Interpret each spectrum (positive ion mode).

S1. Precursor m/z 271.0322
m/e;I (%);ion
80.049;9;
92.050;60;C6H6N+ (piece *c1ccc(N)cc1)
93.051;8;
108.045;100;C6H6NO+
109.050;5;
110.062;6;
116.027;16;C3H6N3S+
156.012;56;C6H6NO2S+ (piece *S(=O)(=O)c1ccc(N)cc1)
What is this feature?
C9H10N4O2S2, seen as [M+H]+. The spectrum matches sulfamethizole, Cc1nnc(NS(=O)(=O)c2ccc(N)cc2)s1 (MSI level 2). Retention 145 s.

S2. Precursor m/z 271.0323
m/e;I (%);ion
80.050;7;
92.050;71;C6H6N+ (piece *c1ccc(N)cc1)
93.054;3;
108.044;100;C6H6NO+
109.048;6;
110.060;8;C6H8NO+
116.028;11;C3H6N3S+
156.011;87;C6H6NO2S+ (piece *S(=O)(=O)c1ccc(N)cc1)
157.013;3;
158.008;8;
What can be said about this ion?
Level 2: sulfamethizole | C9H10N4O2S2 | [M+H]+ | Cc1nnc(NS(=O)(=O)c2ccc(N)cc2)s1. Class: Benzenoids / Benzene and substituted derivatives. Retention 147 s.

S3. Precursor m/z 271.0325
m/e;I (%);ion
80.050;4;C5H6N+
92.050;65;C6H6N+ (piece *c1ccc(N)cc1)
93.054;4;
108.045;100;C6H6NO+
109.048;7;
110.060;6;C6H8NO+
116.027;11;C3H6N3S+
156.012;78;C6H6NO2S+ (piece *S(=O)(=O)c1ccc(N)cc1)
157.014;4;
158.008;3;
Identity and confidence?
[M+H]+, C9H10N4O2S2, Cc1nnc(NS(=O)(=O)c2ccc(N)cc2)s1, sulfamethizole [level 2]. (Benzenoids > Benzene and substituted derivatives). Retention 149 s.

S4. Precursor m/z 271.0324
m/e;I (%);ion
92.050;59;C6H6N+ (piece *c1ccc(N)cc1)
93.053;3;
108.045;100;C6H6NO+
109.048;6;
110.060;6;C6H8NO+
116.028;11;C3H6N3S+
156.012;75;C6H6NO2S+ (piece *S(=O)(=O)c1ccc(N)cc1)
157.014;3;
158.007;3;
Identity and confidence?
Level 2: sulfamethizole | C9H10N4O2S2 | [M+H]+ | c1(S(=O)(=O)Nc2nnc(C)s2)ccc(N)cc1. (Benzenoids / Benzene and substituted derivatives). Retention 152 s.

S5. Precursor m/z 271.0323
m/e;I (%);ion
80.051;2;
92.050;52;C6H6N+ (piece *c1ccc(N)cc1)
93.053;4;
108.045;100;C6H6NO+
109.048;7;
110.060;5;C6H8NO+
116.028;12;C3H6N3S+
156.012;79;C6H6NO2S+ (piece *S(=O)(=O)c1ccc(N)cc1)
157.015;4;
158.010;3;
Identity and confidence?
C9H10N4O2S2, seen as [M+H]+. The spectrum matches sulfamethizole, Cc1nnc(NS(=O)(=O)c2ccc(N)cc2)s1 (MSI level 2). Class: Benzenoids / Benzene and substituted derivatives. Retention 154 s.

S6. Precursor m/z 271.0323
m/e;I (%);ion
80.050;3;
92.050;65;C6H6N+ (piece *c1ccc(N)cc1)
93.053;4;
108.045;100;C6H6NO+
109.048;6;
110.060;5;C6H8NO+
116.028;11;C3H6N3S+
156.012;67;C6H6NO2S+ (piece *S(=O)(=O)c1ccc(N)cc1)
157.014;3;
158.008;2;
What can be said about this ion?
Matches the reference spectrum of sulfamethizole. Formula C9H10N4O2S2, ion [M+H]+, structure Cc1nnc(NS(=O)(=O)c2ccc(N)cc2)s1. Belongs to Benzenoids > Benzene and substituted derivatives. Retention 166 s.

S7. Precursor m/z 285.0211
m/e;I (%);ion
92.050;50;C6H6N+ (piece *c1ccc(N)cc1)
93.053;5;
108.044;100;C6H6NO+
109.047;10;
110.059;8;
130.018;16;
133.016;4;
156.012;100;C6H6NO2S+ (piece *S(=O)(=O)c1ccc(N)cc1)
157.015;6;
158.005;8;
What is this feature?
Putatively Sulfachloropyridazine (C10H9ClN4O2S, [M+H]+): Nc1ccc(S(=O)(=O)Nc2ccc(Cl)nn2)cc1. Belongs to Benzene and substituted derivatives. Retention 176 s.

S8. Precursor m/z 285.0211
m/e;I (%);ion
92.050;57;C6H6N+ (piece *c1ccc(N)cc1)
93.053;3;
108.045;100;C6H6NO+
109.048;6;
110.060;5;C6H8NO+
130.017;13;C4H5ClN3+ (piece *Nc1ccc(Cl)nn1)
132.014;3;
156.012;74;C6H6NO2S+ (piece *S(=O)(=O)c1ccc(N)cc1)
157.015;4;
158.007;3;
Identity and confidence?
[M+H]+ of Sulfachloropyridazine (C10H9ClN4O2S); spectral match. Nc1ccc(S(=O)(=O)Nc2ccc(Cl)nn2)cc1. Retention 178 s.

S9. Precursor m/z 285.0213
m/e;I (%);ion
92.050;54;C6H6N+ (piece *c1ccc(N)cc1)
93.053;4;
108.045;100;C6H6NO+
109.048;5;
110.060;6;C6H8NO+
130.017;11;C4H5ClN3+ (piece *Nc1ccc(Cl)nn1)
132.014;3;
156.012;76;C6H6NO2S+ (piece *S(=O)(=O)c1ccc(N)cc1)
157.015;4;
158.009;3;
What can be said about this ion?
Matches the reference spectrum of Sulfachloropyridazine. Formula C10H9ClN4O2S, ion [M+H]+, structure c1(Cl)ccc(NS(=O)(=O)c2ccc(N)cc2)nn1. Retention 180 s.

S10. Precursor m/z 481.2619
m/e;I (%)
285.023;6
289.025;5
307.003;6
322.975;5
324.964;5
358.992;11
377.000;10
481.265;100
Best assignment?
Unknown. Retention 185 s.

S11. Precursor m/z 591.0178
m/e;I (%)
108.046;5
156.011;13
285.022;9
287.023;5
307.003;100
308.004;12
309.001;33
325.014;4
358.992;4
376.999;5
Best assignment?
Composition C20H18Cl2N8NaO4S2+; not identified further. Likely class: Benzene and substituted derivatives. Retention 185 s.

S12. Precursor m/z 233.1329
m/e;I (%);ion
91.055;41;C7H7+
155.086;26;C12H11+ loss of C6H6
178.078;33;C14H10+•
191.086;72;C15H11+ loss of C3H6
203.086;86;C16H11+ loss of C2H6
204.093;71;C16H12+•
205.101;49;C16H13+ loss of C2H4
217.102;39;C17H13+ loss of CH4
218.109;100;C17H14+•
233.133;66;C18H17+ (precursor)
Which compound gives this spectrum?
Composition C18H17+; not identified further. Retention 277 s.

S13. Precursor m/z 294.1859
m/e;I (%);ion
91.055;55;C7H7+
105.070;59;C8H9+
117.070;68;C9H9+
155.086;42;C12H11+
179.086;31;C14H11+
191.086;100;C15H11+
204.094;30;C16H12+•
205.101;56;C16H13+ loss of C4H11NO
218.109;69;C17H14+•
233.133;94;C18H17+ loss of C2H7NO
Identity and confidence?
Composition C20H24NO+; not identified further. Retention 285 s.

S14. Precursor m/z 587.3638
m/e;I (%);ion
91.054;7;C7H7+
105.069;8;
117.072;13;
191.089;5;
233.133;100;C18H17+
234.139;16;
235.136;3;
294.186;59;C20H24NO+
295.189;16;
296.195;3;
Best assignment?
Composition C40H47N2O2+; not identified further. Likely class: Dibenzocycloheptenes. Retention 285 s.

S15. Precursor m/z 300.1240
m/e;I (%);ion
196.113;2;
212.105;14;
268.097;100;C16H14NO3+ loss of CH4O
269.100;18;
286.106;3;
Identity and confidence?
Ion C17H18NO4+, likely [M+H]+ of C17H17NO4; structure open. Likely class: Coumarins and derivatives. Retention 311 s.
Structure candidates for C17H17NO4 [M+H]+, most likely first: COC(=O)c1cc2cc3c4c(c2oc1=O)CCCN4CCC3 (in silico), p=0.20; none of these, p=0.80

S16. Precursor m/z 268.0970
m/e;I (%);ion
156.081;2;
184.112;61;C13H14N+ loss of C3O3
185.116;9;
196.112;3;C14H14N+ loss of C2O3
212.107;53;C14H14NO+ loss of C2O2
213.111;7;
240.102;2;
268.097;100;C16H14NO3+ (precursor)
Annotation?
Composition C16H14NO3+; not identified further. Likely class: Coumarins and derivatives. Possibly formed in the source. Retention 335 s.

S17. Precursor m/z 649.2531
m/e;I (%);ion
308.090;3;
328.102;4;
333.113;21;C21H17O4+
336.122;100;
336.362;3;
337.124;69;C24H17O2+
338.127;8;
342.117;19;
489.678;11;
490.179;6;
Identity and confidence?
Composition C36H38N2NaO8+; not identified further. Retention 335 s.

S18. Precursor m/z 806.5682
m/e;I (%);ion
146.982;26;
184.074;100;C5H15NO4P+
601.519;7;C39H69O4+
623.502;24;
624.510;9;
625.513;7;
747.492;12;
748.496;9;C42H71NO8P+ loss of C4H10
749.507;5;
806.565;29;C46H81NO8P+ (precursor)
Identity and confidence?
Ion C46H81NO8P+, likely [M+H]+ of C46H80NO8P; structure open. Retention 509 s.

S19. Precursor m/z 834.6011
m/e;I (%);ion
146.982;17;
184.073;100;C5H15NO4P+
185.076;8;
226.952;6;
627.534;5;C41H71O4+
649.514;17;
650.519;6;
773.506;10;
832.580;17;
834.597;16;C48H85NO8P+ (precursor)
Best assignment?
Lipid PC 40:6 (C48H84NO8P, [M+H]+); chains and positions are not fixed. Retention 535 s.

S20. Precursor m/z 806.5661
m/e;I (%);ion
146.982;26;
184.074;100;C5H15NO4P+
601.520;7;C39H69O4+
623.500;18;C34H72O7P+
624.504;8;
625.517;10;C34H74O7P+
747.490;16;
748.497;8;
749.508;9;
806.567;24;C46H81NO8P+ (precursor)
Annotation?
Ion C46H81NO8P+, likely [M+H]+ of C46H80NO8P; structure open. Likely class: Glycerophospholipids. Retention 540 s.

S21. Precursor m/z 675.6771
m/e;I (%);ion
97.101;7;C7H13+
111.117;10;C8H15+
149.132;8;C11H17+
200.952;19;
303.306;21;C22H39+
321.317;30;C22H41O+
322.321;11;
336.121;10;
338.343;100;C22H44NO+
339.346;28;
What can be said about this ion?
Composition C44H87N2O2+; not identified further. Retention 554 s.

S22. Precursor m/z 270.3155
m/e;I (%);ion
102.125;5;
186.222;41;C12H28N+ loss of C6H12
230.140;5;
270.316;100;C18H40N+ (precursor)
What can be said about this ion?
Composition C18H40N+; not identified further. Retention 669 s.

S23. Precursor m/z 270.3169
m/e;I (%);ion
184.205;5;
186.222;31;C12H28N+ loss of C6H12
187.229;4;
270.317;100;C18H40N+ (precursor)
Which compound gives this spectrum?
Composition C18H40N+; not identified further. Likely class: Organonitrogen compounds. Retention 702 s.

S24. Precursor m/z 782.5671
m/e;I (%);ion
146.982;97;C2H5NaO4P+
184.074;100;
226.952;51;
577.519;30;
578.523;16;
599.502;71;
600.505;26;
723.495;58;C39H73NaO8P+ loss of C3H9N
724.493;25;C38H72NNaO8P+ loss of C4H10
782.568;93;C42H82NNaO8P+ (precursor)
Which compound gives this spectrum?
Tentative composition C42H82NNaO8P+. Likely class: Glycerophospholipids. Retention 728 s.

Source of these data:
Acquired on: maXis
Preparation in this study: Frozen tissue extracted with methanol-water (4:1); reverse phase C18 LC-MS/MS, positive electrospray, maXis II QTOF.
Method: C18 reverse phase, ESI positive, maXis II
Run type: pooled QC
Title: Isotopically Labeled Bile Acid Gavage Experiment
MassIVE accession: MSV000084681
